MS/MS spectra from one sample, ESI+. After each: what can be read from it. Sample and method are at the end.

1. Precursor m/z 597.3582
312.1909 100
427.2540 80
217.1180 72
211.1436 64 C11H19N2O2+
183.1488 61 C10H19N2O+
482.2978 29 C23H40N5O6+
268.1647 27
143.1171 22 C7H15N2O+
116.0685 21 C5H10NO2+
215.1399 20 C15H19O+
428.2579 19
439.2467 17
294.1827 14 C20H24NO+
381.2490 14
C28H49N6O8+; most likely C28H48N6O8 as [M+H]+. No structure assigned. Class: Polypeptides. Retention 4.4 min.

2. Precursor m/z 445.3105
427.3021 100 C20H39N6O4+
409.2909 45 C20H37N6O3+
99.0900 33 C5H11N2+
445.3119 25 C20H41N6O5+ (precursor)
428.3036 20
367.2698 19 C19H35N4O3+
110.0698 15 C5H8N3+
116.0696 13 C5H10NO2+
100.0740 12 C5H10NO+
410.2947 11
142.0953 11 C6H12N3O+
128.1048 11 C7H14NO+
129.1015 10
141.1113 8 C6H13N4+
Ion formula C20H41N6O5+; adduct and structure open. This ion alone may not settle the call. Retention 4.4 min.

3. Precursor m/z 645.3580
447.2233 100 C22H31N4O6+
448.2259 21
350.1703 15
217.1318 7 C13H17N2O+
245.1283 6
449.2296 5
120.0793 5 C8H10N+
199.1451 5 C15H19+
645.3609 4 C32H49N6O8+ (precursor)
C32H49N6O8+; most likely C32H48N6O8 as [M+H]+. No structure assigned. Class: Polypeptides. Retention 4.8 min.
Ranked candidates for C32H48N6O8 [M+H]+: 9% CC(C)C(N)C(=O)NC(C(=O)N1CCCC1C(=O)N1CCCC1C(=O)NC(Cc1ccccc1)C(=O)NC(CO)C(=O)O)C(C)C (in silico); 5% CCC(N)C(=O)NC(C(=O)N1CCCC1C(=O)N1CCCC1C(=O)NC(Cc1ccccc1)C(=O)NC(CO)C(=O)O)C(C)CC (in silico); 86% something else

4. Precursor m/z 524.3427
197.1283 100 C10H17N2O2+
169.1331 80 C9H17N2O+
312.1913 66 C15H26N3O4+
310.2122 32 C16H28N3O3+
213.1594 30
116.0691 28 C5H10NO2+
185.1644 18 C10H21N2O+
409.2802 17
313.1945 10
198.1311 9
381.2868 8 C25H37N2O+
170.1359 7
311.2160 7
215.1389 6
C26H46N5O6+; most likely C26H45N5O6 as [M+H]+. No structure assigned. Class: Polypeptides. Retention 5.0 min.
Ranked candidates for C26H45N5O6 [M+H]+: 45% CC(C)CC(NC(=O)C(N)C(C)C)C(=O)N1CCCC1C(=O)NC(C(=O)N1CCCC1C(=O)O)C(C)C; 5% CCC(C)C(NC(=O)C(N)C(C)C)C(=O)N1CCCC1C(=O)NC(C(=O)N1CCCC1C(=O)O)C(C)C (in silico); 50% something else

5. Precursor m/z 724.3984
480.2803 100
724.4020 91 C37H54N7O8+ (precursor)
365.2176 78
337.2233 70
481.2851 27
155.0802 26 C7H11N2O2+
252.1338 23
245.1286 22
183.1491 21 C10H19N2O+
366.2213 20
609.3387 19
211.1440 15
547.9222 13
217.1325 12 C13H17N2O+
C37H54N7O8+; most likely C37H53N7O8 as [M+H]+. No structure assigned. Class: Polypeptides. Retention 5.5 min.
Ranked candidates for C37H53N7O8 [M+H]+: 15% CCC(C)C(NC(=O)C1CCCN1C(=O)CNC(=O)C1CCCN1C(=O)C(Cc1ccccc1)NC(=O)C1CCCN1)C(=O)N1CCCC1C(=O)O (in silico); 3% CC(C)CC(NC(=O)C1CCCN1C(=O)CNC(=O)C1CCCN1C(=O)C(Cc1ccccc1)NC(=O)C1CCCN1)C(=O)N1CCCC1C(=O)O (in silico); 82% something else

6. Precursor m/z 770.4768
473.2756 100
474.2793 25
376.2226 12
770.4830 11
199.1439 9
245.1280 6
572.3439 6
217.1330 5 C13H17N2O+
279.1690 5
475.2808 5
340.2604 4
C40H64N7O8+; most likely C40H63N7O8 as [M+H]+. No structure assigned. Retention 6.4 min.
Ranked candidates for C40H63N7O8 [M+H]+: 15% CC(C)CC(NC(=O)C(Cc1ccccc1)NC(=O)C1CCCN1C(=O)C1CCCN1C(=O)C(NC(=O)C(NC(=O)C(N)C(C)C)C(C)C)C(C)C)C(=O)O (in silico); 85% something else

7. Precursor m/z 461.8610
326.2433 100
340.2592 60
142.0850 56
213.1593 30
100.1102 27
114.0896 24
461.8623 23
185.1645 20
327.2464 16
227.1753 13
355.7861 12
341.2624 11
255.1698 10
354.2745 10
No annotation. Retention 6.7 min.

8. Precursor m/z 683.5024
326.2433 100
439.3275 39 C23H43N4O4+
327.2460 17
213.1591 14 C11H21N2O2+
196.1328 10 C11H18NO2+
440.3298 9
185.1647 7 C10H21N2O+
552.4109 5
C35H67N6O7+; most likely C35H66N6O7 as [M+H]+. No structure assigned. Class: Carboxylic acids and derivatives. Retention 7.0 min.
Ranked candidates for C35H66N6O7 [M+H]+: 19% CNC(C(=O)NC(C(=O)N(C)C(C(=O)N(C)C(C(=O)N(C)C(C(=O)N(C)C(C(=O)O)C(C)C)C(C)C)C(C)C)C(C)C)C(C)C)C(C)C (in silico); 81% something else

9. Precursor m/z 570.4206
213.1594 100
326.2431 88 C17H32N3O3+
185.1649 47 C10H21N2O+
227.1751 31
570.4214 29 C29H56N5O6+ (precursor)
199.1804 24 C11H23N2O+
245.1853 22
340.2589 17 C18H34N3O3+
142.0847 16 C7H12NO2+
327.2461 15
453.3435 13
114.0900 11 C6H12NO+
214.1618 11
358.2686 10 C18H36N3O4+
C29H56N5O6+; most likely C29H55N5O6 as [M+H]+. No structure assigned. Class: Carboxylic acids and derivatives. Retention 7.8 min.

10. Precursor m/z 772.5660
326.2433 100
439.3272 63
327.2470 18
213.1592 16 C11H21N2O2+
440.3297 16
196.1323 11 C11H18NO2+
552.4104 11
185.1642 7 C10H21N2O+
C42H74N7O6+; most likely C42H73N7O6 as [M+H]+. No structure assigned. Class: Carboxylic acids and derivatives. Retention 8.1 min.
Ranked candidates for C42H73N7O6 [M+H]+: 12% Rhabdopeptide O, CNC(C(=O)NC(C(=O)N(C)C(C(=O)N(C)C(C(=O)NC(C(=O)N(C)C(C(=O)NCCc1ccccc1)C(C)C)C(C)C)C(C)C)C(C)C)C(C)C)C(C)C; 6% CNC(C(=O)NC(C(=O)N(C)C(C(=O)N(C)C(C(=O)N(C)C(C(=O)NC(C(=O)NCCc1ccccc1)C(C)C)C(C)C)C(C)C)C(C)C)C(C)C)C(C)C (in silico); 82% something else

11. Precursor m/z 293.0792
191.0853 100 C15H11+
115.0530 44 C9H7+
202.0775 24
219.0803 23 C16H11O+
203.0844 22 C16H11+
105.0315 17 C7H5O+
192.0894 15
178.0782 11
190.0771 10
165.0700 9 C13H9+
103.0532 7 C8H7+
131.0479 7 C9H7O+
159.0442 6 C10H7O2+
220.0848 6
Ion formula C18H13O4+; adduct and structure open. Retention 8.8 min.

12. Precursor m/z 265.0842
191.0855 100 C15H11+
115.0525 54 C9H7+
219.0798 24 C16H11O+
203.0847 23 C16H11+
192.0899 17
202.0782 13
190.0772 13
165.0686 12 C13H9+
105.0316 9 C7H5O+
178.0767 9
131.0477 8 C9H7O+
103.0523 8 C8H7+
204.0915 7
189.0703 7
Ion formula C17H13O3+; adduct and structure open. Retention 8.8 min.

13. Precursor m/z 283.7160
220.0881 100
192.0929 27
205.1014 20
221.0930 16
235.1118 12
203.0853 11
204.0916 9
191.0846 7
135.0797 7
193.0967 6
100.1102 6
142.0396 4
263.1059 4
Not annotated. Retention 8.9 min.

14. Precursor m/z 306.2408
246.2210 100 C17H28N+
247.2245 22
105.0682 17 C8H9+
288.2314 16 C19H30NO+
131.0838 10 C10H11+
117.0675 9 C9H9+
95.0826 5
Ion formula C19H32NO2+; adduct and structure open. Retention 9.5 min.

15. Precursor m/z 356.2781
132.1006 100 C6H14NO2+
95.0837 33 C7H11+
109.0996 20 C8H13+
123.1152 10 C9H15+
189.1636 7 C14H21+
133.1027 6
165.1628 6 C12H21+
338.2695 6 C20H36NO3+
292.2639 6 C19H34NO+
119.0845 5 C9H11+
130.0850 4 C6H12NO2+
C20H38NO4+; most likely C20H37NO4 as [M+H]+. No structure assigned. Class: Carboxylic acids and derivatives. Retention 10.0 min.

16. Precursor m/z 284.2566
95.0836 100 C7H11+
224.2368 78 C15H30N+
220.0880 67
192.0930 51
109.0996 49 C8H13+
191.0850 40
203.0857 24
123.1152 14 C9H15+
225.2400 14
202.0774 14
193.0965 12
205.1008 11
97.0993 11 C7H13+
221.0920 10
Ion formula C17H34NO2+; adduct and structure open. Retention 10.3 min.

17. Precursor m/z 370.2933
132.1005 100 C6H14NO2+
95.0837 22 C7H11+
109.0996 11 C8H13+
97.0994 10 C7H13+
123.1158 9 C9H15+
133.1019 6
121.0994 5 C9H13+
352.2845 5 C21H38NO3+
147.1145 5 C11H15+
130.0851 5 C6H12NO2+
306.2783 4 C20H36NO+
Ion formula probably C21H40NO4+. Class: Carboxylic acids and derivatives. Retention 10.5 min.

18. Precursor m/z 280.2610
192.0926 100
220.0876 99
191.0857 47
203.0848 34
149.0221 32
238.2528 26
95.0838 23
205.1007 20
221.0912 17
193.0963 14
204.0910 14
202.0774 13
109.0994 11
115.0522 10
Unknown. Retention 10.5 min.

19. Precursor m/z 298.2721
238.2522 100 C16H32N+
95.0836 44 C7H11+
109.0995 28 C8H13+
239.2562 18
280.2623 13 C18H34NO+
97.0993 9 C7H13+
123.1156 7 C9H15+
220.0875 4
C18H36NO2+; most likely C18H35NO2 as [M+H]+. No structure assigned. Retention 10.6 min.
Ranked candidates for C18H35NO2 [M+H]+: 12% CC(=O)NCCCCCCCC=CCCCCCCCO (in silico); 3% C=CCCCCCCCCCCCC(O)C(C)NC(C)=O (in silico); 85% something else

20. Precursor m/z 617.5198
326.2432 100
142.0849 87 C7H12NO2+
320.2544 39
114.0897 35 C6H12NO+
227.1753 35
235.1795 33 C14H23N2O+
340.2582 33
439.3280 31
213.1606 29
255.1715 24
196.1321 16 C11H18NO2+
185.1653 13
446.3386 12
453.3425 12
Ion formula C36H70N2NaO4+; adduct and structure open. This ion alone may not settle the call. Retention 10.6 min.

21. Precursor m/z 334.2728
274.2527 100 C19H32N+
316.2638 22 C21H34NO+
275.2567 18
105.0686 8 C8H9+
97.0993 6 C7H13+
117.0685 5 C9H9+
C21H36NO2+; most likely C21H35NO2 as [M+H]+. No structure assigned. Class: Benzene and substituted derivatives. Retention 10.7 min.

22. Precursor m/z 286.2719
226.2523 100 C15H32N+
227.2558 16
268.2626 12 C17H34NO+
97.0993 8 C7H13+
C17H36NO2+; most likely C17H35NO2 as [M+H]+. No structure assigned. Retention 11.0 min.

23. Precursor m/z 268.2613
226.2521 100 C15H32N+
97.0993 13 C7H13+
227.2576 12
184.8893 4
Ion formula C17H34NO+; adduct and structure open. Retention 11.0 min.
Ranked candidates for C17H33NO [M+H]+: 17% CCCCC=CCCCCCCCCCNC(C)=O (in silico); 83% something else

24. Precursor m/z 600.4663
133.0849 100 C6H13O3+
415.2525 73 C18H39O10+
177.1123 46
600.4657 19 C30H66NO10+ (precursor)
221.1365 12 C10H21O5+
134.0878 10
416.2559 10
318.2351 9
226.9483 6
371.2286 5
309.1964 5
265.1633 5 C12H25O6+
327.2014 5
151.0857 5
Ion formula C30H66NO10+; adduct and structure open. Class: Organooxygen compounds. Retention 11.3 min.

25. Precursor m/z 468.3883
283.1746 100 C12H27O7+
133.0845 82
177.1125 32
239.1490 10
195.1213 8 C8H19O5+
157.0824 7
184.8889 7
185.0756 7
284.1802 7
129.0999 7
134.0882 6
107.9641 4
196.1237 4
Ion formula C24H54NO7+; adduct and structure open. Retention 11.4 min.

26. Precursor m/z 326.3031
266.2835 100 C18H36N+
95.0841 36 C7H11+
308.2940 32 C20H38NO+
109.0995 28 C8H13+
267.2891 24
97.0995 12 C7H13+
123.1150 11 C9H15+
182.1891 5 C12H24N+
107.9662 5
224.2343 5 C15H30N+
126.1259 4 C8H16N+
Ion formula probably C20H40NO2+. Retention 11.9 min.

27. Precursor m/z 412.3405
132.1004 100 C6H14NO2+
394.3316 14 C24H44NO3+
95.0843 13 C7H11+
133.1050 9
348.3286 8
97.0994 6 C7H13+
109.0998 5 C8H13+
130.0855 5 C6H12NO2+
175.1435 4
Ion formula C24H46NO4+; adduct and structure open. Class: Carboxylic acids and derivatives. Retention 12.1 min.

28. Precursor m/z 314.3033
254.2833 100 C17H36N+
296.2941 15 C19H38NO+
255.2870 15
97.0994 8 C7H13+
297.2967 5
C19H40NO2+; most likely C19H39NO2 as [M+H]+. No structure assigned. Class: Carboxylic acids and derivatives. Retention 12.2 min.
Ranked candidates for C19H39NO2 [M+H]+: 10% CCCCCCCCCCCCCCC(O)C(C)NC(C)=O (in silico); 90% something else

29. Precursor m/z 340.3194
280.2989 100 C19H38N+
95.0842 21 C7H11+
281.3029 19
322.3096 19 C21H40NO+
109.0996 9 C8H13+
97.0985 8 C7H13+
298.3101 5 C19H40NO+
323.3109 4
C21H42NO2+; most likely C21H41NO2 as [M+H]+. No structure assigned. Retention 12.4 min.

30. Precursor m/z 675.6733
338.3408 100 C22H44NO+
339.3451 22
321.3139 16 C22H41O+
265.9630 8
226.9506 5
303.3033 5 C22H39+
95.0834 5 C7H11+
111.1150 5 C8H15+
129.9854 4
97.0995 4 C7H13+
326.2446 4
340.3504 4
Ion formula C44H87N2O2+; adduct and structure open. Class: Fatty Acyls. Retention 14.3 min.

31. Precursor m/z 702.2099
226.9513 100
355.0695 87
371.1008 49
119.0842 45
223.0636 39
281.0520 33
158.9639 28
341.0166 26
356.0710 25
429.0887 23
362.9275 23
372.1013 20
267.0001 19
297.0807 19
No confident match or formula. Retention 14.7 min.

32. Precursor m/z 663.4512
495.2648 100 C30H40O4P+
607.3901 68 C38H56O4P+
551.3281 66 C34H48O4P+
226.9515 56
663.4542 49 C42H64O4P+ (precursor)
439.2038 46 C26H32O4P+
496.2682 41
311.2938 37
608.3938 24
552.3311 21
158.9649 18
519.4374 17
265.9611 15
383.1444 14
Formula C42H63O4P, ion [M+H]+. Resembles Tris(2,4-di-tert-butylphenyl)phosphate (CC(C)(C)c1ccc(OP(=O)(Oc2ccc(C(C)(C)C)cc2C(C)(C)C)Oc2ccc(C(C)(C)C)cc2C(C)(C)C)c(C(C)(C)C)c1) but not peak for peak; possibly an isomer. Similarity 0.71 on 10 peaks. Retention 14.8 min.

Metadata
Organism or sample type: Xenorhabdus
MS platform: impact
Study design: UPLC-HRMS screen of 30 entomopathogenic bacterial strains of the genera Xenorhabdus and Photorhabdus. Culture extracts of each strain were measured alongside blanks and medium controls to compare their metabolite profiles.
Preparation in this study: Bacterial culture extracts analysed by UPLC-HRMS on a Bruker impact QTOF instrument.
Data set: Xenorhabdus Photorhabdus GoetheUni
Tags: Xenorhabdus, Photorhabus
